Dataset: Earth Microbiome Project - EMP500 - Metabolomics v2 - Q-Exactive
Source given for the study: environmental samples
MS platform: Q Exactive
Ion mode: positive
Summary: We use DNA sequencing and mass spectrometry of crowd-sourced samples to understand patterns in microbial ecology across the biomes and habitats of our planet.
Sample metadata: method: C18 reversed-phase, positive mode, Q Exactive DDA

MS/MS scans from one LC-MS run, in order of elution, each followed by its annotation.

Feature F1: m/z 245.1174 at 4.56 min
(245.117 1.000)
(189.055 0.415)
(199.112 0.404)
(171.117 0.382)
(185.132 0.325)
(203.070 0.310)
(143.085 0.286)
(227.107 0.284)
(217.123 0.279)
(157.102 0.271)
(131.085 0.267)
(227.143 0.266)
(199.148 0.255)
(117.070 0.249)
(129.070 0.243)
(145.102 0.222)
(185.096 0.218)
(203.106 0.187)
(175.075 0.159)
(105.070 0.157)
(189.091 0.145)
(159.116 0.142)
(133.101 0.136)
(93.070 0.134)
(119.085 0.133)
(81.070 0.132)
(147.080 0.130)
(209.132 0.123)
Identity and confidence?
Ion formula C15H17O3+; adduct and structure open. (p = 1.00).
Peak assignments: 245.117 C15H17O3+ precursor; 227.107 C15H15O2+ (loss of H2O); 217.123 C14H17O2+ (loss of CO); 203.106 C13H15O2+ (loss of C2H2O); 203.070 C12H11O3+ (loss of C3H6); 199.112 C14H15O+ (loss of CH2O2); 189.091 C12H13O2+ (loss of C3H4O); 189.055 C11H9O3+ (loss of C4H8); 185.096 C13H13O+ (loss of C2H4O2); 175.075 C11H11O2+ (loss of C4H6O); 171.117 C13H15+ (loss of C2H2O3); 159.116 C12H15+ (loss of C3H2O3); 157.102 C12H13+ (loss of C3H4O3); 147.080 C10H11O+ (loss of C5H6O2); 145.102 C11H13+; 143.085 C11H11+; 131.085 C10H11+; 129.070 C10H9+; 119.085 C9H11+; 117.070 C9H9+; 105.070 C8H9+; 93.070 C7H9+; 81.070 C6H9+

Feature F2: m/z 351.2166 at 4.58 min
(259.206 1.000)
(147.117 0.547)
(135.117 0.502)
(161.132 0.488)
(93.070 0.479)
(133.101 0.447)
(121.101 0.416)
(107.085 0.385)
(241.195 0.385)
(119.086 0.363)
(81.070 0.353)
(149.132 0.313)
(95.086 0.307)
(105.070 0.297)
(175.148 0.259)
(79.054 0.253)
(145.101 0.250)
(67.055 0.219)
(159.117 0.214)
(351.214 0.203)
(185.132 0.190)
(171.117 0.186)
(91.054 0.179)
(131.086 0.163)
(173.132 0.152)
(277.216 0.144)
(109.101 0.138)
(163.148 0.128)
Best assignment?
Ion formula C20H31O5+; adduct and structure open. (p = 0.99).
Peak assignments: 351.214 C20H31O5+ precursor; 277.216 C18H29O2+ (loss of C2H2O3); 259.206 C18H27O+ (loss of C2H4O4); 241.195 C18H25+; 185.132 C14H17+; 175.148 C13H19+; 173.132 C13H17+; 171.117 C13H15+; 163.148 C12H19+; 161.132 C12H17+; 159.117 C12H15+; 149.132 C11H17+; 147.117 C11H15+; 145.101 C11H13+; 135.117 C10H15+; 131.086 C10H11+; 119.086 C9H11+; 109.101 C8H13+; 107.085 C8H11+; 105.070 C8H9+; 95.086 C7H11+; 93.070 C7H9+; 91.054 C7H7+; 81.070 C6H9+; 79.054 C6H7+; 67.055 C5H7+

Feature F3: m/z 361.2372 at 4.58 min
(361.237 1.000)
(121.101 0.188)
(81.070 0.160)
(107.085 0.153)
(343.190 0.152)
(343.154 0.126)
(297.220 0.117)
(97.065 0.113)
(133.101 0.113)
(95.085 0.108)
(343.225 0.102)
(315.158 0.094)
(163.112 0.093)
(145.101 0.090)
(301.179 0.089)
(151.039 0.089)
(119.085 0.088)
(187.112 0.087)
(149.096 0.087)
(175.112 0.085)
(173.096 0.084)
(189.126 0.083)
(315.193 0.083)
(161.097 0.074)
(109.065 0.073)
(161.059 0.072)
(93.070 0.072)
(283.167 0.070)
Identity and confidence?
Ion formula C22H33O4+; adduct and structure open. (p = 0.99).
Peak assignments: 361.237 C22H33O4+ precursor; 301.179 C19H25O3+ (loss of C3H8O); 297.220 C21H29O+ (loss of CH2O2 + H2O); 189.126 C13H17O+; 187.112 C13H15O+; 175.112 C12H15O+; 173.096 C12H13O+; 163.112 C11H15O+; 161.097 C11H13O+; 161.059 C10H9O2+; 151.039 C8H7O3+; 149.096 C10H13O+; 145.101 C11H13+; 119.085 C9H11+; 109.065 C7H9O+; 107.085 C8H11+; 97.065 C6H9O+; 95.085 C7H11+; 93.070 C7H9+; 81.070 C6H9+

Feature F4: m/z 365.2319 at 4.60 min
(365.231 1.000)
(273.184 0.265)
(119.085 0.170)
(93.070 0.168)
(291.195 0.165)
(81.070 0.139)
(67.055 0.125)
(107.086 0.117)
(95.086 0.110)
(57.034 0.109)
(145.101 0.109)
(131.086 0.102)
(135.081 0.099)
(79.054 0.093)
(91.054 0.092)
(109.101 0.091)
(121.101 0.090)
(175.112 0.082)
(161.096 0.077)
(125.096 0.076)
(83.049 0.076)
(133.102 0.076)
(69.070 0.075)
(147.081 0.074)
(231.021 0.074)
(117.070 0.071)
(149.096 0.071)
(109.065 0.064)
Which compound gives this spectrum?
Ion formula C21H33O5+; adduct and structure open. (p = 1.00).
Peak assignments: 365.231 C21H33O5+ precursor; 291.195 C18H27O3+ (loss of C3H6O2); 273.184 C18H25O2+ (loss of C3H8O3); 175.112 C12H15O+; 161.096 C11H13O+; 149.096 C10H13O+; 147.081 C10H11O+; 145.101 C11H13+; 135.081 C9H11O+; 131.086 C10H11+; 125.096 C8H13O+; 119.085 C9H11+; 117.070 C9H9+; 109.101 C8H13+; 109.065 C7H9O+; 107.086 C8H11+; 95.086 C7H11+; 93.070 C7H9+; 91.054 C7H7+; 83.049 C5H7O+; 81.070 C6H9+; 79.054 C6H7+; 69.070 C5H9+; 67.055 C5H7+; 57.034 C3H5O+

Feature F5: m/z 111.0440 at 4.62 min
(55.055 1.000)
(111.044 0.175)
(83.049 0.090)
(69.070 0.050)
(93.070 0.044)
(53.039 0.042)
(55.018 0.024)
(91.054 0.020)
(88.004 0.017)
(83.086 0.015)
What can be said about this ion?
Ion formula C6H7O2+; adduct and structure open. (p = 1.00).
Peak assignments: 111.044 C6H7O2+ precursor; 83.049 C5H7O+ (loss of CO); 55.055 C4H7+ (loss of C2O2); 53.039 C4H5+ (loss of C2H2O2)

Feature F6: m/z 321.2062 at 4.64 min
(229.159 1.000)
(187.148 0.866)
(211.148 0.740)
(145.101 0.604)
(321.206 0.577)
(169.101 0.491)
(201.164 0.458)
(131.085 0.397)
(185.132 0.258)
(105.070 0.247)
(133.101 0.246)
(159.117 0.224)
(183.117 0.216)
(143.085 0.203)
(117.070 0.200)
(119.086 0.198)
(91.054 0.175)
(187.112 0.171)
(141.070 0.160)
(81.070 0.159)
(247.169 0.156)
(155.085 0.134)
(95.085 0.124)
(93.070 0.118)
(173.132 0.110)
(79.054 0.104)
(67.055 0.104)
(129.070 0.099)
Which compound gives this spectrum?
Likely formula C19H28O4 ([M+H]+, ion C19H29O4+). (p = 0.80).
Peak assignments: 321.206 C19H29O4+ precursor; 247.169 C16H23O2+ (loss of C3H6O2); 229.159 C16H21O+ (loss of C3H8O3); 211.148 C16H19+; 201.164 C15H21+; 187.148 C14H19+; 187.112 C13H15O+; 185.132 C14H17+; 173.132 C13H17+; 169.101 C13H13+; 159.117 C12H15+; 155.085 C12H11+; 145.101 C11H13+; 143.085 C11H11+; 141.070 C11H9+; 131.085 C10H11+; 129.070 C10H9+; 119.086 C9H11+; 117.070 C9H9+; 105.070 C8H9+; 95.085 C7H11+; 93.070 C7H9+; 91.054 C7H7+; 81.070 C6H9+; 79.054 C6H7+; 67.055 C5H7+

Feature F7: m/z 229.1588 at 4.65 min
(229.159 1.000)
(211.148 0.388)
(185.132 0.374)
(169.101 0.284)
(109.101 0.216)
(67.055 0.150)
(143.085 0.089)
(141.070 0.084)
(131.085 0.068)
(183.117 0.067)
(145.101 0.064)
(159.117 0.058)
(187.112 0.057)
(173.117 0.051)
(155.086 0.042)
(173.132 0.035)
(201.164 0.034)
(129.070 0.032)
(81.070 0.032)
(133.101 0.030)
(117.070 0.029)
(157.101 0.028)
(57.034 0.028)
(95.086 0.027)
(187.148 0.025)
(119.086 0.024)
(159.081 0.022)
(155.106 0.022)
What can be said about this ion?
Ion formula C16H21O+; adduct and structure open. (p = 0.99) Co-elutes with F6, which gives this ion as a fragment: possibly formed in the source.
Peak assignments: 229.159 C16H21O+ precursor; 211.148 C16H19+ (loss of H2O); 201.164 C15H21+ (loss of CO); 187.148 C14H19+ (loss of C2H2O); 187.112 C13H15O+ (loss of C3H6); 185.132 C14H17+ (loss of C2H4O); 183.117 C14H15+ (loss of C2H6O); 173.132 C13H17+ (loss of C3H4O); 169.101 C13H13+ (loss of C3H8O); 159.117 C12H15+ (loss of C4H6O); 159.081 C11H11O+ (loss of C5H10); 157.101 C12H13+ (loss of C4H8O); 155.086 C12H11+ (loss of C4H10O); 145.101 C11H13+ (loss of C5H8O); 143.085 C11H11+ (loss of C5H10O); 141.070 C11H9+ (loss of C5H12O); 131.085 C10H11+ (loss of C6H10O); 129.070 C10H9+; 119.086 C9H11+; 117.070 C9H9+; 109.101 C8H13+; 95.086 C7H11+; 81.070 C6H9+; 67.055 C5H7+; 57.034 C3H5O+

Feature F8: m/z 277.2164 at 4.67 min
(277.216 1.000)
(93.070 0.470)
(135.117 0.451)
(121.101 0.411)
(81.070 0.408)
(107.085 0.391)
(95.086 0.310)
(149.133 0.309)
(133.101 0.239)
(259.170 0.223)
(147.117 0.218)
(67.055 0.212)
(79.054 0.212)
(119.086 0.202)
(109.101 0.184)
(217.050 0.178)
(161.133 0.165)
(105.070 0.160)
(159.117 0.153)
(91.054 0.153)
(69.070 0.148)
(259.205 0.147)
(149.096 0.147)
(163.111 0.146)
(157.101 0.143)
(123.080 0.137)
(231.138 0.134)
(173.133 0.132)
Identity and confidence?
Ion formula C18H29O2+; adduct and structure open. (p = 1.00).
Peak assignments: 277.216 C18H29O2+ precursor; 259.205 C18H27O+ (loss of H2O); 173.133 C13H17+; 163.111 C11H15O+; 161.133 C12H17+; 159.117 C12H15+; 149.133 C11H17+; 149.096 C10H13O+; 147.117 C11H15+; 135.117 C10H15+; 123.080 C8H11O+; 119.086 C9H11+; 109.101 C8H13+; 107.085 C8H11+; 105.070 C8H9+; 95.086 C7H11+; 93.070 C7H9+; 91.054 C7H7+; 81.070 C6H9+; 79.054 C6H7+; 69.070 C5H9+; 67.055 C5H7+

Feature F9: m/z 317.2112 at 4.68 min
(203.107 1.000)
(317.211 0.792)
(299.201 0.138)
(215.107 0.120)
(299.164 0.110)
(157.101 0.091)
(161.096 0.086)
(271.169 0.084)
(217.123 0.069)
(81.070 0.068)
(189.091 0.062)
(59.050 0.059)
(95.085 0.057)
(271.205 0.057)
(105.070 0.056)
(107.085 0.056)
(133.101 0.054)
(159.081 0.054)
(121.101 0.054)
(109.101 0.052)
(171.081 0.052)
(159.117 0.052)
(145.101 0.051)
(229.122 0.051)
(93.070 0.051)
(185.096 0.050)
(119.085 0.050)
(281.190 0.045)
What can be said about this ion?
Ion formula C20H29O3+; adduct and structure open. (p = 1.00).
Peak assignments: 317.211 C20H29O3+ precursor; 299.201 C20H27O2+ (loss of H2O); 281.190 C20H25O+ (loss of 2 H2O); 271.205 C19H27O+ (loss of CH2O2); 271.169 C18H23O2+ (loss of C2H6O); 229.122 C15H17O2+ (loss of C5H12O); 217.123 C14H17O2+; 215.107 C14H15O2+; 203.107 C13H15O2+; 189.091 C12H13O2+; 185.096 C13H13O+; 171.081 C12H11O+; 161.096 C11H13O+; 159.117 C12H15+; 159.081 C11H11O+; 157.101 C12H13+; 145.101 C11H13+; 119.085 C9H11+; 109.101 C8H13+; 107.085 C8H11+; 105.070 C8H9+; 95.085 C7H11+; 93.070 C7H9+; 81.070 C6H9+; 59.050 C3H7O+

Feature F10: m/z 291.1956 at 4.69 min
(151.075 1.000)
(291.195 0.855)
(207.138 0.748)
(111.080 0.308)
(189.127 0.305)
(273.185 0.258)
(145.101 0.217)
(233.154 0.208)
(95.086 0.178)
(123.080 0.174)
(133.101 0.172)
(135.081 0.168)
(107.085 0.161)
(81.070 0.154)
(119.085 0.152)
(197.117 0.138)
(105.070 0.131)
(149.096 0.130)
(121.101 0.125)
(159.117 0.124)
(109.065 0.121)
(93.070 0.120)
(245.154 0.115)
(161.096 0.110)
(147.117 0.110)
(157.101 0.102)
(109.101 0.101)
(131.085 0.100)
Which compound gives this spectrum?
Ion formula C18H27O3+; adduct and structure open. (p = 0.99).
Peak assignments: 291.195 C18H27O3+ precursor; 273.185 C18H25O2+ (loss of H2O); 245.154 C16H21O2+ (loss of C2H6O); 233.154 C15H21O2+ (loss of C3H6O); 207.138 C13H19O2+ (loss of C5H8O); 197.117 C11H17O3+ (loss of C7H10); 189.127 C13H17O+; 161.096 C11H13O+; 159.117 C12H15+; 157.101 C12H13+; 151.075 C9H11O2+; 149.096 C10H13O+; 147.117 C11H15+; 145.101 C11H13+; 135.081 C9H11O+; 131.085 C10H11+; 123.080 C8H11O+; 119.085 C9H11+; 111.080 C7H11O+; 109.101 C8H13+; 109.065 C7H9O+; 107.085 C8H11+; 105.070 C8H9+; 95.086 C7H11+; 93.070 C7H9+; 81.070 C6H9+

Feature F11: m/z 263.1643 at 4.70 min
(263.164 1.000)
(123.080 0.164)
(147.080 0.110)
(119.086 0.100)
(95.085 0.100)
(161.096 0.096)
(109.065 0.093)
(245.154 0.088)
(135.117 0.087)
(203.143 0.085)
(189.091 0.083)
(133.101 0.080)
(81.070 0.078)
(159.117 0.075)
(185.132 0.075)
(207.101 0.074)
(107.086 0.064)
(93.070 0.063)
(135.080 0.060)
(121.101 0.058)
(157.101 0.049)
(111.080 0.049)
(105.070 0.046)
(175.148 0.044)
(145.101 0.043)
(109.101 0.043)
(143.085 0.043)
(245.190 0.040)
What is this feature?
Ion formula C16H23O3+; adduct and structure open. (p = 0.99).
Peak assignments: 263.164 C16H23O3+ precursor; 245.154 C16H21O2+ (loss of H2O); 207.101 C12H15O3+ (loss of C4H8); 203.143 C14H19O+ (loss of C2H4O2); 189.091 C12H13O2+ (loss of C4H10O); 185.132 C14H17+ (loss of C2H6O3); 175.148 C13H19+ (loss of C3H4O3); 161.096 C11H13O+; 159.117 C12H15+; 157.101 C12H13+; 147.080 C10H11O+; 145.101 C11H13+; 143.085 C11H11+; 135.117 C10H15+; 135.080 C9H11O+; 123.080 C8H11O+; 119.086 C9H11+; 111.080 C7H11O+; 109.101 C8H13+; 109.065 C7H9O+; 107.086 C8H11+; 105.070 C8H9+; 95.085 C7H11+; 93.070 C7H9+; 81.070 C6H9+

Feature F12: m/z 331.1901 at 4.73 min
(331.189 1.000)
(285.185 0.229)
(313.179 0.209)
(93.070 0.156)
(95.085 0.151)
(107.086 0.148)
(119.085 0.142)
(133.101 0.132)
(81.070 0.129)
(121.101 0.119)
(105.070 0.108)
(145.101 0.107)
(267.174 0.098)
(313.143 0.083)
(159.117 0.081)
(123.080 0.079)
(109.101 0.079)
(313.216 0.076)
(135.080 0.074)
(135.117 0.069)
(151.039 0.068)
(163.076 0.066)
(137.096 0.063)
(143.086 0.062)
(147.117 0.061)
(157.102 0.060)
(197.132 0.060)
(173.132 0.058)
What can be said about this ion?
Ion formula C20H27O4+; adduct and structure open. (p = 1.00).
Peak assignments: 331.189 C20H27O4+ precursor; 313.179 C20H25O3+ (loss of H2O); 285.185 C19H25O2+ (loss of CH2O2); 267.174 C19H23O+ (loss of CH2O2 + H2O); 197.132 C15H17+; 173.132 C13H17+; 163.076 C10H11O2+; 159.117 C12H15+; 157.102 C12H13+; 151.039 C8H7O3+; 147.117 C11H15+; 145.101 C11H13+; 143.086 C11H11+; 137.096 C9H13O+; 135.117 C10H15+; 135.080 C9H11O+; 123.080 C8H11O+; 119.085 C9H11+; 109.101 C8H13+; 107.086 C8H11+; 105.070 C8H9+; 95.085 C7H11+; 93.070 C7H9+; 81.070 C6H9+

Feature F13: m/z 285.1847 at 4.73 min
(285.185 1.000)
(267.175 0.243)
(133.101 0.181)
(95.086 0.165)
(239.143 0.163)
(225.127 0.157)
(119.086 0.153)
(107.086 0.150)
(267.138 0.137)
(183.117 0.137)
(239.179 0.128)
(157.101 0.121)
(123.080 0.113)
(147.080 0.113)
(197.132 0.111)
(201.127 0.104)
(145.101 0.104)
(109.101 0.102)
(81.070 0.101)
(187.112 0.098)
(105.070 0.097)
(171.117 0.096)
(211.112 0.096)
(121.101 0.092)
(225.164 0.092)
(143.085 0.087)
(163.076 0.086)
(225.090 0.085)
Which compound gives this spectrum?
Ion formula C19H25O2+; adduct and structure open. (p = 1.00).
Peak assignments: 285.185 C19H25O2+ precursor; 267.175 C19H23O+ (loss of H2O); 239.179 C18H23+ (loss of CH2O2); 239.143 C17H19O+ (loss of C2H6O); 225.164 C17H21+ (loss of C2H4O2); 225.127 C16H17O+ (loss of C3H8O); 211.112 C15H15O+ (loss of C4H10O); 201.127 C14H17O+ (loss of C5H8O); 197.132 C15H17+ (loss of C4H8O2); 187.112 C13H15O+ (loss of C6H10O); 183.117 C14H15+; 171.117 C13H15+; 163.076 C10H11O2+; 157.101 C12H13+; 147.080 C10H11O+; 145.101 C11H13+; 143.085 C11H11+; 123.080 C8H11O+; 119.086 C9H11+; 109.101 C8H13+; 107.086 C8H11+; 105.070 C8H9+; 95.086 C7H11+; 81.070 C6H9+

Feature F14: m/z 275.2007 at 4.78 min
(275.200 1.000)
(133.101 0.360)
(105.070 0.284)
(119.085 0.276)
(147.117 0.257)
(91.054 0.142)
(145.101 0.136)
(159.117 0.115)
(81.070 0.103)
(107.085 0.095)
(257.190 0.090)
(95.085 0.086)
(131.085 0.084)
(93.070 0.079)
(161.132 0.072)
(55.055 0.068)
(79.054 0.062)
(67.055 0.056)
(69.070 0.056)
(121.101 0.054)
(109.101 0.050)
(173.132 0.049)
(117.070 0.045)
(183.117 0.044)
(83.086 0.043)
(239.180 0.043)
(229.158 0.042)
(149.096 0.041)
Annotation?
Ion formula C18H27O2+; adduct and structure open. Class: Fatty Acyls. (p = 1.00).
Peak assignments: 275.200 C18H27O2+ precursor; 257.190 C18H25O+ (loss of H2O); 239.180 C18H23+ (loss of 2 H2O); 229.158 C16H21O+ (loss of C2H6O); 173.132 C13H17+; 161.132 C12H17+; 159.117 C12H15+; 149.096 C10H13O+; 147.117 C11H15+; 145.101 C11H13+; 131.085 C10H11+; 119.085 C9H11+; 117.070 C9H9+; 109.101 C8H13+; 107.085 C8H11+; 105.070 C8H9+; 95.085 C7H11+; 93.070 C7H9+; 91.054 C7H7+; 83.086 C6H11+; 81.070 C6H9+; 79.054 C6H7+; 69.070 C5H9+; 67.055 C5H7+; 55.055 C4H7+

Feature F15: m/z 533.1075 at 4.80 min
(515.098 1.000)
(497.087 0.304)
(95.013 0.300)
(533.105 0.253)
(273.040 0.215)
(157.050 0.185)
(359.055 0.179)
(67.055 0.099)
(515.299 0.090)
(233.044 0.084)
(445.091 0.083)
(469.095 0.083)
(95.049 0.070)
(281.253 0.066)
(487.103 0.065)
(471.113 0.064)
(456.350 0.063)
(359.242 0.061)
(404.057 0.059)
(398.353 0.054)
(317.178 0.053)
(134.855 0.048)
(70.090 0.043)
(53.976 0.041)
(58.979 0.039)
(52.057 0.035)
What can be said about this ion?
Best ion formula, uncertain: C28H21O11+. (p = 0.80).
Peak assignments: 533.105 C28H21O11+ precursor; 515.098 C28H19O10+ (loss of H2O); 497.087 C28H17O9+ (loss of 2 H2O); 487.103 C27H19O9+ (loss of CH2O2); 445.091 C25H17O8+ (loss of C3H4O3); 359.055 C21H11O6+; 273.040 C14H9O6+; 233.044 C12H9O5+; 157.050 C7H9O4+; 95.049 C6H7O+; 95.013 C5H3O2+; 67.055 C5H7+

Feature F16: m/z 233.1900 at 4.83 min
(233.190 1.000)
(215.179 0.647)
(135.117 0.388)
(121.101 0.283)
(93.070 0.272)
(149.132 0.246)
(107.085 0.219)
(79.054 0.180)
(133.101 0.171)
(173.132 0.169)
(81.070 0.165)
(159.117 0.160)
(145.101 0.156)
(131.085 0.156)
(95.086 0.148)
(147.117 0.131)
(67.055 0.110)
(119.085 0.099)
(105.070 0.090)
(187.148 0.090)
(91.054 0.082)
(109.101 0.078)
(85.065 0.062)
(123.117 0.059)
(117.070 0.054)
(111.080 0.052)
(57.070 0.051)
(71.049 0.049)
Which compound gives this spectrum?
Ion formula C16H25O+; adduct and structure open. (p = 1.00).
Peak assignments: 233.190 C16H25O+ precursor; 215.179 C16H23+ (loss of H2O); 187.148 C14H19+ (loss of C2H6O); 173.132 C13H17+ (loss of C3H8O); 159.117 C12H15+ (loss of C4H10O); 149.132 C11H17+ (loss of C5H8O); 147.117 C11H15+ (loss of C5H10O); 145.101 C11H13+ (loss of C5H12O); 135.117 C10H15+ (loss of C6H10O); 131.085 C10H11+; 123.117 C9H15+; 119.085 C9H11+; 117.070 C9H9+; 111.080 C7H11O+; 109.101 C8H13+; 107.085 C8H11+; 105.070 C8H9+; 95.086 C7H11+; 93.070 C7H9+; 91.054 C7H7+; 85.065 C5H9O+; 81.070 C6H9+; 79.054 C6H7+; 71.049 C4H7O+; 67.055 C5H7+; 57.070 C4H9+

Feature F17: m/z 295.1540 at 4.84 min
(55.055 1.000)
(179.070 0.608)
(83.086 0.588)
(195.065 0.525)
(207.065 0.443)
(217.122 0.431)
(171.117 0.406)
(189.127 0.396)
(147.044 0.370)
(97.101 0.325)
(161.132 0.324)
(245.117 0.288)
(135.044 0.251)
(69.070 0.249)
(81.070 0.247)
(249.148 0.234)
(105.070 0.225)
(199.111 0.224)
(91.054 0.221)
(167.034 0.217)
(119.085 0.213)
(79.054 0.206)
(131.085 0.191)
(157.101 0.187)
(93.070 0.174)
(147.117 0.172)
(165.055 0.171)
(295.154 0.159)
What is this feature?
Ion formula C16H23O5+; adduct and structure open. (p = 1.00).
Peak assignments: 295.154 C16H23O5+ precursor; 249.148 C15H21O3+ (loss of CH2O2); 245.117 C15H17O3+ (loss of CH6O2); 217.122 C14H17O2+ (loss of C2H6O3); 207.065 C11H11O4+ (loss of C5H12O); 199.111 C14H15O+ (loss of C2H8O4); 195.065 C10H11O4+; 189.127 C13H17O+; 179.070 C10H11O3+; 171.117 C13H15+; 167.034 C8H7O4+; 165.055 C9H9O3+; 161.132 C12H17+; 157.101 C12H13+; 147.117 C11H15+; 147.044 C9H7O2+; 135.044 C8H7O2+; 131.085 C10H11+; 119.085 C9H11+; 105.070 C8H9+; 97.101 C7H13+; 93.070 C7H9+; 91.054 C7H7+; 83.086 C6H11+; 81.070 C6H9+; 79.054 C6H7+; 69.070 C5H9+; 55.055 C4H7+

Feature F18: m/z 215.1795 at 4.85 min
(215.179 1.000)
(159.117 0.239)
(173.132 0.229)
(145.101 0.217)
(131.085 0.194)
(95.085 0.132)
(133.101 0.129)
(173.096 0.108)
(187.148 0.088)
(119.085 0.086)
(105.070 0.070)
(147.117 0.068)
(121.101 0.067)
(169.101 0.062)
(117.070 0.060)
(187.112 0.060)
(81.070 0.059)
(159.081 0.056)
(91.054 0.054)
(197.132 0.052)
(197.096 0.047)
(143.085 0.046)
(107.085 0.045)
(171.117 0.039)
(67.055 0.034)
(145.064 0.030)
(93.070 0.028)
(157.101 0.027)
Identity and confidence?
Ion formula C16H23+; adduct and structure open. (p = 1.00).
Peak assignments: 215.179 C16H23+ precursor; 187.148 C14H19+ (loss of C2H4); 173.132 C13H17+ (loss of C3H6); 171.117 C13H15+ (loss of C3H8); 159.117 C12H15+ (loss of C4H8); 157.101 C12H13+ (loss of C4H10); 147.117 C11H15+ (loss of C5H8); 145.101 C11H13+ (loss of C5H10); 143.085 C11H11+ (loss of C5H12); 131.085 C10H11+ (loss of C6H12); 119.085 C9H11+ (loss of C7H12); 117.070 C9H9+ (loss of C7H14); 107.085 C8H11+; 105.070 C8H9+; 95.085 C7H11+; 93.070 C7H9+; 91.054 C7H7+; 81.070 C6H9+; 67.055 C5H7+

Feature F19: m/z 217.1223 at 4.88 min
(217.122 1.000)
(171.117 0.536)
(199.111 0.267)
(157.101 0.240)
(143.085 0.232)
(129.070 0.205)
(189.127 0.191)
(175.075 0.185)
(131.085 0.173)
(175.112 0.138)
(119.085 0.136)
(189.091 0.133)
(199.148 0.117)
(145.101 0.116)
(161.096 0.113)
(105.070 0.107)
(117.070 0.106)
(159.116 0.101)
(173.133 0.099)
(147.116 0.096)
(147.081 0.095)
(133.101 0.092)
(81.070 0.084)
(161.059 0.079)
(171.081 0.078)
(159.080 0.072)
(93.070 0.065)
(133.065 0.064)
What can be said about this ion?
Ion formula C14H17O2+; adduct and structure open. (p = 1.00).
Peak assignments: 217.122 C14H17O2+ precursor; 199.111 C14H15O+ (loss of H2O); 189.127 C13H17O+ (loss of CO); 189.091 C12H13O2+ (loss of C2H4); 175.112 C12H15O+ (loss of C2H2O); 175.075 C11H11O2+ (loss of C3H6); 173.133 C13H17+ (loss of CO2); 171.117 C13H15+ (loss of CH2O2); 171.081 C12H11O+ (loss of C2H6O); 161.096 C11H13O+ (loss of C3H4O); 161.059 C10H9O2+ (loss of C4H8); 159.116 C12H15+ (loss of C2H2O2); 159.080 C11H11O+ (loss of C3H6O); 157.101 C12H13+ (loss of C2H4O2); 147.116 C11H15+ (loss of C3H2O2); 147.081 C10H11O+ (loss of C4H6O); 145.101 C11H13+ (loss of C3H4O2); 143.085 C11H11+ (loss of C3H6O2); 133.065 C9H9O+ (loss of C5H8O); 131.085 C10H11+ (loss of C4H6O2); 129.070 C10H9+ (loss of C4H8O2); 119.085 C9H11+ (loss of C5H6O2); 117.070 C9H9+; 105.070 C8H9+; 93.070 C7H9+; 81.070 C6H9+

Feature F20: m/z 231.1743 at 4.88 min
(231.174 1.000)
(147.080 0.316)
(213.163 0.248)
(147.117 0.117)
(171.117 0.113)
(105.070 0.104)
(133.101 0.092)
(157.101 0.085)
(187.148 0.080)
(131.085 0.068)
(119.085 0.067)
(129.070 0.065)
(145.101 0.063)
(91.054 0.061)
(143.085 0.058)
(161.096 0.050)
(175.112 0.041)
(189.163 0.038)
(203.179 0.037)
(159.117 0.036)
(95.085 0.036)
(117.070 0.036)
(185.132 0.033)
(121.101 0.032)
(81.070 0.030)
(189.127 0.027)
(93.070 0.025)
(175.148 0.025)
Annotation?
Ion formula C16H23O+; adduct and structure open. (p = 1.00).
Peak assignments: 231.174 C16H23O+ precursor; 213.163 C16H21+ (loss of H2O); 203.179 C15H23+ (loss of CO); 189.163 C14H21+ (loss of C2H2O); 189.127 C13H17O+ (loss of C3H6); 187.148 C14H19+ (loss of C2H4O); 185.132 C14H17+ (loss of C2H6O); 175.148 C13H19+ (loss of C3H4O); 175.112 C12H15O+ (loss of C4H8); 171.117 C13H15+ (loss of C3H8O); 161.096 C11H13O+ (loss of C5H10); 159.117 C12H15+ (loss of C4H8O); 157.101 C12H13+ (loss of C4H10O); 147.117 C11H15+ (loss of C5H8O); 147.080 C10H11O+ (loss of C6H12); 145.101 C11H13+ (loss of C5H10O); 143.085 C11H11+ (loss of C5H12O); 131.085 C10H11+; 129.070 C10H9+; 119.085 C9H11+; 117.070 C9H9+; 105.070 C8H9+; 95.085 C7H11+; 93.070 C7H9+; 91.054 C7H7+; 81.070 C6H9+

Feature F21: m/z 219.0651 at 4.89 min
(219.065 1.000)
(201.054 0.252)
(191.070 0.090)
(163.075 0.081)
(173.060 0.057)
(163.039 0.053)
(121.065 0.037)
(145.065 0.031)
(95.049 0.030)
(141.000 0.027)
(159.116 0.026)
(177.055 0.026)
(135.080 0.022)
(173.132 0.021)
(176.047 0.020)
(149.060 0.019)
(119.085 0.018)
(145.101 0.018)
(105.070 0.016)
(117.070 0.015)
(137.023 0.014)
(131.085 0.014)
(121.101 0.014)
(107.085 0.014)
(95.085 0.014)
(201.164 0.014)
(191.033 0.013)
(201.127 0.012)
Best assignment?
Likely formula C12H10O4 ([M+H]+, ion C12H11O4+). (p = 0.81).
Peak assignments: 219.065 C12H11O4+ precursor; 201.054 C12H9O3+ (loss of H2O); 191.070 C11H11O3+ (loss of CO); 191.033 C10H7O4+ (loss of C2H4); 177.055 C10H9O3+ (loss of C2H2O); 173.060 C11H9O2+ (loss of CH2O2); 163.075 C10H11O2+ (loss of C2O2); 163.039 C9H7O3+ (loss of C3H4O); 149.060 C9H9O2+ (loss of C3H2O2); 145.065 C10H9O+ (loss of C2H2O3); 137.023 C7H5O3+ (loss of C5H6O); 135.080 C9H11O+ (loss of C3O3); 131.085 C10H11+ (loss of C2O4); 121.065 C8H9O+ (loss of C4H2O3); 119.085 C9H11+ (loss of C3O4); 117.070 C9H9+; 105.070 C8H9+; 95.049 C6H7O+
Candidates for C12H10O4 [M+H]+, with the chance of each: Orthosporinin, CC=Cc1cc2cc(O)cc(O)c2c(=O)o1, p=21%; none of these, p=79%

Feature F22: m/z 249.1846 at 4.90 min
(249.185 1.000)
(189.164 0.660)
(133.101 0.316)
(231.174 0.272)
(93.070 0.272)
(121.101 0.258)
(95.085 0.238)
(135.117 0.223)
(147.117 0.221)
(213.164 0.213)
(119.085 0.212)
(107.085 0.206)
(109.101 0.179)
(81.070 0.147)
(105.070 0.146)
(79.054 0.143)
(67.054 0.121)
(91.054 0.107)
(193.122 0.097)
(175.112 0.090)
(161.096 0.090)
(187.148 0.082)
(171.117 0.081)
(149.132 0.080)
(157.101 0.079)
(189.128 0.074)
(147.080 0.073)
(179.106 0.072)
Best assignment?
Ion formula C16H25O2+; adduct and structure open. (p = 1.00).
Peak assignments: 249.185 C16H25O2+ precursor; 231.174 C16H23O+ (loss of H2O); 213.164 C16H21+ (loss of 2 H2O); 193.122 C12H17O2+ (loss of C4H8); 189.164 C14H21+ (loss of C2H4O2); 189.128 C13H17O+ (loss of C3H8O); 187.148 C14H19+ (loss of C2H6O2); 179.106 C11H15O2+ (loss of C5H10); 175.112 C12H15O+ (loss of C4H10O); 171.117 C13H15+ (loss of C3H10O2); 161.096 C11H13O+ (loss of C5H12O); 149.132 C11H17+; 147.117 C11H15+; 147.080 C10H11O+; 135.117 C10H15+; 119.085 C9H11+; 109.101 C8H13+; 107.085 C8H11+; 105.070 C8H9+; 95.085 C7H11+; 93.070 C7H9+; 91.054 C7H7+; 81.070 C6H9+; 79.054 C6H7+; 67.054 C5H7+
